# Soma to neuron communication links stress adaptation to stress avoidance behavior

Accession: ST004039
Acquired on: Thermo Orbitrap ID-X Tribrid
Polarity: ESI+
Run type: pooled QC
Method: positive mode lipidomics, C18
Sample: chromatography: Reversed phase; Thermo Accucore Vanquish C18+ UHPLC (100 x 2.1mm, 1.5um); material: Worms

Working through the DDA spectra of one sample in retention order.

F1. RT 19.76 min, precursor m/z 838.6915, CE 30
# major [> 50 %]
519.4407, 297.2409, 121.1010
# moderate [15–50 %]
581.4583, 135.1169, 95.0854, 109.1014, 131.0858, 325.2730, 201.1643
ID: triacylglycerol; TG 50:7; C53H88O6; [M+NH4]+.
Fragment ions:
m/z 519.4407 C33H59O4+
m/z 325.2730 C20H37O3+
m/z 201.1643 C15H21+
m/z 135.1169 C10H15+
m/z 131.0858 C10H11+
m/z 121.1010 C9H13+
m/z 109.1014 C8H13+
m/z 95.0854 C7H11+

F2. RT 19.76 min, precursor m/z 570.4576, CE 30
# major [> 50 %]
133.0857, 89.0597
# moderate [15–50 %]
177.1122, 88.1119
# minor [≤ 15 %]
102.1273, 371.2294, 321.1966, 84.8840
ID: Composition C29H64NO9+; not identified further. Estimated probability 0.97.
Fragment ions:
m/z 177.1122 C8H17O4+
m/z 133.0857 C6H13O3+
m/z 89.0597 C4H9O2+

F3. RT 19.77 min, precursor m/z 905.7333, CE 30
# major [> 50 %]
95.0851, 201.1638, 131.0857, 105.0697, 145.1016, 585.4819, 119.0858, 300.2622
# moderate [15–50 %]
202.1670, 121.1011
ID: Composition C57H97N2O6+; not identified further. Another ion of the same compound would help confirm this. Estimated probability 0.91.
Fragment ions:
m/z 585.4819 C33H65N2O6+
m/z 201.1638 C15H21+
m/z 145.1016 C11H13+
m/z 131.0857 C10H11+
m/z 121.1011 C9H13+
m/z 119.0858 C9H11+
m/z 105.0697 C8H9+
m/z 95.0851 C7H11+

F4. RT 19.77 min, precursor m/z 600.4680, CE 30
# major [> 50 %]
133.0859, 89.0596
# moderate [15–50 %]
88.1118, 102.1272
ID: Composition C30H66NO10+; not identified further. Likely class: Organooxygen compounds. Estimated probability 0.90.
Fragment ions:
m/z 133.0859 C6H13O3+
m/z 89.0596 C4H9O2+

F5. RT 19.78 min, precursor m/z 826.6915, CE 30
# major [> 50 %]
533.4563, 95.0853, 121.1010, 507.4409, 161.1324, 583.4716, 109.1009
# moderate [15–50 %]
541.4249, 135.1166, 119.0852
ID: [M+NH4]+ of TG 49:6, C52H88O6 (rule-based lipid annotation). Sum composition; the individual chains are not resolved.
Fragment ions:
m/z 583.4716 C38H63O4+
m/z 541.4249 C35H57O4+
m/z 533.4563 C34H61O4+
m/z 507.4409 C32H59O4+
m/z 161.1324 C12H17+
m/z 135.1166 C10H15+
m/z 121.1010 C9H13+
m/z 119.0852 C9H11+
m/z 109.1009 C8H13+
m/z 95.0853 C7H11+

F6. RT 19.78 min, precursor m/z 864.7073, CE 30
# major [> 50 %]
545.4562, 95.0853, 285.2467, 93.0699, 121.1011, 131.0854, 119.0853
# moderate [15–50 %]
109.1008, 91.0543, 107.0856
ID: Composition C55H94NO6+; not identified further. Estimated probability 0.99.
Fragment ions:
m/z 545.4562 C35H61O4+
m/z 131.0854 C10H11+
m/z 121.1011 C9H13+
m/z 119.0853 C9H11+
m/z 109.1008 C8H13+
m/z 107.0856 C8H11+
m/z 95.0853 C7H11+
m/z 93.0699 C7H9+
m/z 91.0543 C7H7+

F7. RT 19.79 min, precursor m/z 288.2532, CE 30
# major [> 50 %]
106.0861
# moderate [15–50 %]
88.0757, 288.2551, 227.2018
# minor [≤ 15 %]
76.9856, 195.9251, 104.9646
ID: Lauryl diethanolamide, CCCCCCCCCCCC(=O)N(CCO)CCO or a close isomer (C16H33NO3, [M+H]+). Estimated probability 0.98.
Fragment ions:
m/z 288.2551 C16H34NO3+ precursor
m/z 106.0861 C4H12NO2+
m/z 88.0757 C4H10NO+
Chance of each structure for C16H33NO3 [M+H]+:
0.16 Lauryl diethanolamide, CCCCCCCCCCCC(=O)N(CCO)CCO
0.84 other

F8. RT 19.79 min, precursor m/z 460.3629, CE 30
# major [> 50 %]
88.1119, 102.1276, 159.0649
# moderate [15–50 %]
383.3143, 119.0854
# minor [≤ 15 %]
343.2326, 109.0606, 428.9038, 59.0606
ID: Composition C25H50NO6+; not identified further. Estimated probability 0.96.
Fragment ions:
m/z 383.3143 C23H43O4+
m/z 159.0649 C7H11O4+
m/z 119.0854 C9H11+

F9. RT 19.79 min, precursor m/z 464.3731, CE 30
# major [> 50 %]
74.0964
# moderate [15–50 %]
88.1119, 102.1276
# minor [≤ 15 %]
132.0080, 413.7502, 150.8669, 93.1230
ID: Composition C28H50NO4+; not identified further. Estimated probability 0.98.
Fragment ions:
m/z 102.1276 C6H16N+
m/z 88.1119 C5H14N+
m/z 74.0964 C4H12N+

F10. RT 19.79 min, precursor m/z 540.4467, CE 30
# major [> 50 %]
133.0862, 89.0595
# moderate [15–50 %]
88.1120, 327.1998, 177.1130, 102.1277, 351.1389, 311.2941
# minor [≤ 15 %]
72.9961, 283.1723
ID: Composition C28H62NO8+; not identified further. Estimated probability 0.98.
Fragment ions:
m/z 327.1998 C14H31O8+

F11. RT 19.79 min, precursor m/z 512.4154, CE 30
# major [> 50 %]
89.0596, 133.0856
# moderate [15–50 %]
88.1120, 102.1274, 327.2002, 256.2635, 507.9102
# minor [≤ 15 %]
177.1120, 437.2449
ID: Composition C26H58NO8+; not identified further. Estimated probability 0.99.
Fragment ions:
m/z 327.2002 C14H31O8+
m/z 256.2635 C16H34NO+
m/z 177.1120 C8H17O4+
m/z 133.0856 C6H13O3+
m/z 89.0596 C4H9O2+

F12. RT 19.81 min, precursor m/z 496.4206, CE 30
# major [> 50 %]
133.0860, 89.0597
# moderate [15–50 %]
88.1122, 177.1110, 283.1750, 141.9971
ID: Composition C26H58NO7+; not identified further. Estimated probability 0.92.
Fragment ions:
m/z 283.1750 C12H27O7+

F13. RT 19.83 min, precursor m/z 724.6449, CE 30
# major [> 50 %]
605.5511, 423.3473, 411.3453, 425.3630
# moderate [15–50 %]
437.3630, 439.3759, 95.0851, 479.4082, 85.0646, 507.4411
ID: Lipid: TG 41:1 (C44H82O6, [M+NH4]+). Sum composition; the individual chains are not resolved.
Fragment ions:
m/z 605.5511 C39H73O4+
m/z 507.4411 C32H59O4+
m/z 479.4082 C30H55O4+
m/z 437.3630 C27H49O4+
m/z 425.3630 C26H49O4+
m/z 423.3473 C26H47O4+
m/z 411.3453 C25H47O4+
m/z 95.0851 C7H11+
m/z 85.0646 C5H9O+

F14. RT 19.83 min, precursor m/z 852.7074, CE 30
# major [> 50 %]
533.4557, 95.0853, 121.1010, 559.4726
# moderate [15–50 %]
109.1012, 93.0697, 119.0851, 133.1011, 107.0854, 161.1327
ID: Lipid: TG 51:7 (C54H90O6, [M+NH4]+).
Fragment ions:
m/z 559.4726 C36H63O4+
m/z 533.4557 C34H61O4+
m/z 161.1327 C12H17+
m/z 133.1011 C10H13+
m/z 121.1010 C9H13+
m/z 119.0851 C9H11+
m/z 109.1012 C8H13+
m/z 107.0854 C8H11+
m/z 95.0853 C7H11+
m/z 93.0697 C7H9+

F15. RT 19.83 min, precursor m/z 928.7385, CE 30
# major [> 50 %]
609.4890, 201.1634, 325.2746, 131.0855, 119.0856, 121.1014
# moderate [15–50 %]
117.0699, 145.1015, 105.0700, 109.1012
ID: Composition C60H98NO6+; not identified further. Estimated probability 1.00.
Fragment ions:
m/z 609.4890 C43H63NO+•
m/z 201.1634 C15H21+
m/z 145.1015 C11H13+
m/z 131.0855 C10H11+
m/z 121.1014 C9H13+
m/z 119.0856 C9H11+
m/z 117.0699 C9H9+
m/z 109.1012 C8H13+
m/z 105.0700 C8H9+

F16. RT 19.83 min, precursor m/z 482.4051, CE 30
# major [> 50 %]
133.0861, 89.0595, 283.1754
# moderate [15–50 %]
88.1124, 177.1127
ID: Composition C25H56NO7+; not identified further. Estimated probability 0.98.
Fragment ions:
m/z 283.1754 C12H27O7+

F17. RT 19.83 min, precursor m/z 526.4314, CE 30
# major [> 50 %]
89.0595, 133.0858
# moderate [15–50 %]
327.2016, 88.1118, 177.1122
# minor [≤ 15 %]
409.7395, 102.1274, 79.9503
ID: Composition C27H60NO8+; not identified further. Estimated probability 0.99.
Fragment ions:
m/z 327.2016 C14H31O8+

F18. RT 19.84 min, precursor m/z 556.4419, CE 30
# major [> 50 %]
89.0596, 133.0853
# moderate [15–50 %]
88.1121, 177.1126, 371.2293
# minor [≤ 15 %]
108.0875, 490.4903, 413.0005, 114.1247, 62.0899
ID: Composition C28H62NO9+; not identified further. Estimated probability 0.92.
Fragment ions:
m/z 177.1126 C8H17O4+
m/z 133.0853 C6H13O3+
m/z 89.0596 C4H9O2+

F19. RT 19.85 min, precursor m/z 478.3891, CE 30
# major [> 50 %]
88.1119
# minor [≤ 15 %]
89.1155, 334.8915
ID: Composition C29H52NO4+; not identified further. Estimated probability 0.94.
Fragment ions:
m/z 88.1119 C5H14N+

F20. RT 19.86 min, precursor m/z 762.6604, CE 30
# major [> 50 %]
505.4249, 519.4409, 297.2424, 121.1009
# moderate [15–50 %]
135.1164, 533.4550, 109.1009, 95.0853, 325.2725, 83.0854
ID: Composition C47H88NO6+; not identified further. Estimated probability 1.00.
Fragment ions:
m/z 533.4550 C34H61O4+
m/z 519.4409 C33H59O4+
m/z 505.4249 C32H57O4+
m/z 325.2725 C20H37O3+
m/z 297.2424 C18H33O3+
m/z 135.1164 C10H15+
m/z 121.1009 C9H13+
m/z 109.1009 C8H13+
m/z 95.0853 C7H11+
m/z 83.0854 C6H11+

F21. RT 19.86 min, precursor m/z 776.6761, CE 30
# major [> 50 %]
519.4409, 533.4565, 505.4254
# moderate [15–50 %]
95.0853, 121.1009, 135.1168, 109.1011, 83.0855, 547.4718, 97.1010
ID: triacylglycerol; TG 45:3; C48H86O6; [M+NH4]+.
Fragment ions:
m/z 547.4718 C35H63O4+
m/z 533.4565 C34H61O4+
m/z 519.4409 C33H59O4+
m/z 505.4254 C32H57O4+
m/z 135.1168 C10H15+
m/z 121.1009 C9H13+
m/z 109.1011 C8H13+
m/z 97.1010 C7H13+
m/z 95.0853 C7H11+
m/z 83.0855 C6H11+

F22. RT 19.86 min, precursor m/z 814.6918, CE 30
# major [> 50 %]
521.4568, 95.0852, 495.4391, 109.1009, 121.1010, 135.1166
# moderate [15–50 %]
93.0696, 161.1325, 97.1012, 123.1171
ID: Composition C51H92NO6+; not identified further. Likely class: Glycerolipids. Estimated probability 1.00.
Fragment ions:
m/z 521.4568 C33H61O4+
m/z 495.4391 C31H59O4+
m/z 161.1325 C12H17+
m/z 135.1166 C10H15+
m/z 123.1171 C9H15+
m/z 121.1010 C9H13+
m/z 109.1009 C8H13+
m/z 97.1012 C7H13+
m/z 95.0852 C7H11+
m/z 93.0696 C7H9+

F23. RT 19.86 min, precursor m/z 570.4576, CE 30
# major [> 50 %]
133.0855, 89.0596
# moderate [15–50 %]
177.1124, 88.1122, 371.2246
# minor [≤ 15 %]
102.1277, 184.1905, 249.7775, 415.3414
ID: Likely formula C29H60O9 ([M+NH4]+, ion C29H64NO9+). Likely class: Organooxygen compounds. Estimated probability 0.93.
Fragment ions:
m/z 177.1124 C8H17O4+
m/z 133.0855 C6H13O3+
m/z 89.0596 C4H9O2+
Chance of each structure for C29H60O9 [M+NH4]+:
0.26 CCCCCCCCCCCC(C)OCCOCCOCCOCCOCCOCCOCCOCCO
0.14 CCCCCCCCCCCCCOCCOCCOCCOCCOCCOCCOCCOCCO
0.04 CCCCCCCCCCC(CC)OCCOCCOCCOCCOCCOCCOCCOCCO (in silico)
0.03 CCCCCCC(CCCCCC)OCCOCCOCCOCCOCCOCCOCCOCCO (in silico)
0.53 other

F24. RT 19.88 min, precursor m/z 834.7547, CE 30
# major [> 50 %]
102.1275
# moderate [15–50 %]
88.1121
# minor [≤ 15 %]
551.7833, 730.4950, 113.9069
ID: Composition C52H100NO6+; not identified further. Estimated probability 0.91.

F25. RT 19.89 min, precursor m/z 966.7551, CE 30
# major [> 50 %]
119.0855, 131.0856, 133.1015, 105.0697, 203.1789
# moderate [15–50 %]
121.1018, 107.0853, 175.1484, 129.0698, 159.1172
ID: Likely formula C63H96O6 ([M+NH4]+, ion C63H100NO6+). Estimated probability 0.97.
Fragment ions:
m/z 203.1789 C15H23+
m/z 175.1484 C13H19+
m/z 159.1172 C12H15+
m/z 133.1015 C10H13+
m/z 131.0856 C10H11+
m/z 129.0698 C10H9+
m/z 121.1018 C9H13+
m/z 119.0855 C9H11+
m/z 107.0853 C8H11+
m/z 105.0697 C8H9+

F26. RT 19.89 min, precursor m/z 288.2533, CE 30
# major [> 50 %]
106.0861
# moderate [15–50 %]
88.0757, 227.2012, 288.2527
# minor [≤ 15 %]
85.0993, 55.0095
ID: Lauryl diethanolamide, CCCCCCCCCCCC(=O)N(CCO)CCO or a close isomer (C16H33NO3, [M+H]+). Estimated probability 0.99.
Fragment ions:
m/z 288.2527 C16H34NO3+ precursor
m/z 106.0861 C4H12NO2+
m/z 88.0757 C4H10NO+
Chance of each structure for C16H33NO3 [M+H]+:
0.16 Lauryl diethanolamide, CCCCCCCCCCCC(=O)N(CCO)CCO
0.84 other

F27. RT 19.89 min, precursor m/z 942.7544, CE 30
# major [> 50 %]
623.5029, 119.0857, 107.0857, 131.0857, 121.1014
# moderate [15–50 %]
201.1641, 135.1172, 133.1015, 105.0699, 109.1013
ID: Composition C61H100NO6+; not identified further. Estimated probability 1.00.
Fragment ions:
m/z 623.5029 C41H67O4+
m/z 201.1641 C15H21+
m/z 135.1172 C10H15+
m/z 133.1015 C10H13+
m/z 131.0857 C10H11+
m/z 121.1014 C9H13+
m/z 119.0857 C9H11+
m/z 109.1013 C8H13+
m/z 107.0857 C8H11+
m/z 105.0699 C8H9+

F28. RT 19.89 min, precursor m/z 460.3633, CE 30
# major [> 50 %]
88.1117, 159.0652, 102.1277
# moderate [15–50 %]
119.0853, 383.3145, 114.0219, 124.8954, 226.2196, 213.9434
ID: Composition C25H50NO6+; not identified further. Estimated probability 0.96.
Fragment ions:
m/z 383.3145 C23H43O4+
m/z 159.0652 C7H11O4+
m/z 119.0853 C9H11+

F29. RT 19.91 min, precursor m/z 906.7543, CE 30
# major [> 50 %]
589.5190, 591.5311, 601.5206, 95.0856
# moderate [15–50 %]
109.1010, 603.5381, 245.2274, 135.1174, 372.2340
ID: Composition C58H100NO6+; not identified further. Estimated probability 0.93.
Fragment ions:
m/z 603.5381 C42H69NO+•
m/z 601.5206 C42H67NO+•
m/z 589.5190 C38H69O4+
m/z 135.1174 C10H15+
m/z 109.1010 C8H13+
m/z 95.0856 C7H11+

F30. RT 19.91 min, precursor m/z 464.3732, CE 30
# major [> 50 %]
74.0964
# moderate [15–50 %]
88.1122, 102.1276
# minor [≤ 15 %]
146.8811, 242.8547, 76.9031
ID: Composition C28H50NO4+; not identified further. Estimated probability 0.98.
Fragment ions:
m/z 102.1276 C6H16N+
m/z 88.1122 C5H14N+
m/z 74.0964 C4H12N+

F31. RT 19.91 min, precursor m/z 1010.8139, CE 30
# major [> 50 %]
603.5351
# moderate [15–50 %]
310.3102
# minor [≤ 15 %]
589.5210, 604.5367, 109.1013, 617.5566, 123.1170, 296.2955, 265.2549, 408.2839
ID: Likely formula C59H112NO9P ([M+H]+, ion C59H113NO9P+). Estimated probability 0.92.
Fragment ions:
m/z 603.5351 C39H71O4+
m/z 310.3102 C20H40NO+
m/z 123.1170 C9H15+
m/z 109.1013 C8H13+
Chance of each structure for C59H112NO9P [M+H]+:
0.44 CCCCCCCCC=CCCCCCCCC(=O)OCC(COP(=O)(O)OCCNC(=O)CCCCCCCCCCCCCCCCC)OC(=O)CCCCCCCC=CCCCCCCCC
0.56 other

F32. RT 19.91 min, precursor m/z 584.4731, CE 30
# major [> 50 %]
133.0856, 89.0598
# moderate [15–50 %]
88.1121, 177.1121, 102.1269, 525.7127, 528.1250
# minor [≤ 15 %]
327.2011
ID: Composition C30H66NO9+; not identified further. Estimated probability 0.97.
Fragment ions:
m/z 327.2011 C14H31O8+
m/z 177.1121 C8H17O4+
m/z 133.0856 C6H13O3+
m/z 89.0598 C4H9O2+

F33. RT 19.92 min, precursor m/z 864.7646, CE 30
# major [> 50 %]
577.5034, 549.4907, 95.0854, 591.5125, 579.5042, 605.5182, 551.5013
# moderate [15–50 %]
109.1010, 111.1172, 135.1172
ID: Ion formula probably C53H102NO7+.
Fragment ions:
m/z 577.5034 C33H69O7+
m/z 551.5013 C35H67O4+
m/z 135.1172 C10H15+
m/z 111.1172 C8H15+
m/z 109.1010 C8H13+
m/z 95.0854 C7H11+

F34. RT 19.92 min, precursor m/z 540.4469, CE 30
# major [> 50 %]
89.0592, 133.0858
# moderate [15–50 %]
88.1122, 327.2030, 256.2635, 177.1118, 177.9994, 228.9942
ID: Composition C28H62NO8+; not identified further. Estimated probability 0.98.
Fragment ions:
m/z 256.2635 C16H34NO+

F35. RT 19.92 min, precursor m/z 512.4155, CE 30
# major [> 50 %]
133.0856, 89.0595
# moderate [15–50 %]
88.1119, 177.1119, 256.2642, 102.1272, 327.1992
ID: Composition C26H58NO8+; not identified further. Estimated probability 0.99.
Fragment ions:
m/z 177.1119 C8H17O4+
m/z 133.0856 C6H13O3+
m/z 89.0595 C4H9O2+

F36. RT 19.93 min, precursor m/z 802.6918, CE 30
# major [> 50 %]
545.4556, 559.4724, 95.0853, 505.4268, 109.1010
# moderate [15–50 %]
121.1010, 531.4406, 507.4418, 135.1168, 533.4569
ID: Lipid: TG 47:4 (C50H88O6, [M+NH4]+).
Fragment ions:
m/z 559.4724 C36H63O4+
m/z 545.4556 C35H61O4+
m/z 533.4569 C34H61O4+
m/z 531.4406 C34H59O4+
m/z 135.1168 C10H15+
m/z 121.1010 C9H13+
m/z 109.1010 C8H13+
m/z 95.0853 C7H11+

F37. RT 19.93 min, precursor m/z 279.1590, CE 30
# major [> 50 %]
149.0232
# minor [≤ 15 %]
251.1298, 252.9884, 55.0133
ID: Composition C16H23O4+; not identified further. Likely class: Benzene and substituted derivatives. Estimated probability 1.00.
Fragment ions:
m/z 149.0232 C8H5O3+
Chance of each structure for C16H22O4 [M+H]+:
0.26 Dibutyl phthalate, CCCCOC(=O)c1ccccc1C(=O)OCCCC
0.06 Diisobutyl phthalate, CC(C)COC(=O)c1ccccc1C(=O)OCC(C)C
0.05 Octyl hydrogen phthalate, CCCCCCCCOC(=O)c1ccccc1C(=O)O
0.63 other

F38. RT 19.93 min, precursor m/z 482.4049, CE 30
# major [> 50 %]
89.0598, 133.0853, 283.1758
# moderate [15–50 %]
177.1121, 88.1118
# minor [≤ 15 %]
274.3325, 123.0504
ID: Likely formula C25H52O7 ([M+NH4]+, ion C25H56NO7+). Estimated probability 0.93.
Chance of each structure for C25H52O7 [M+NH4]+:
0.28 CCCCCCCCCCCCCOCCOCCOCCOCCOCCOCCO
0.06 CCCCCCCCCCCC(C)OCCOCCOCCOCCOCCOCCO (in silico)
0.66 other
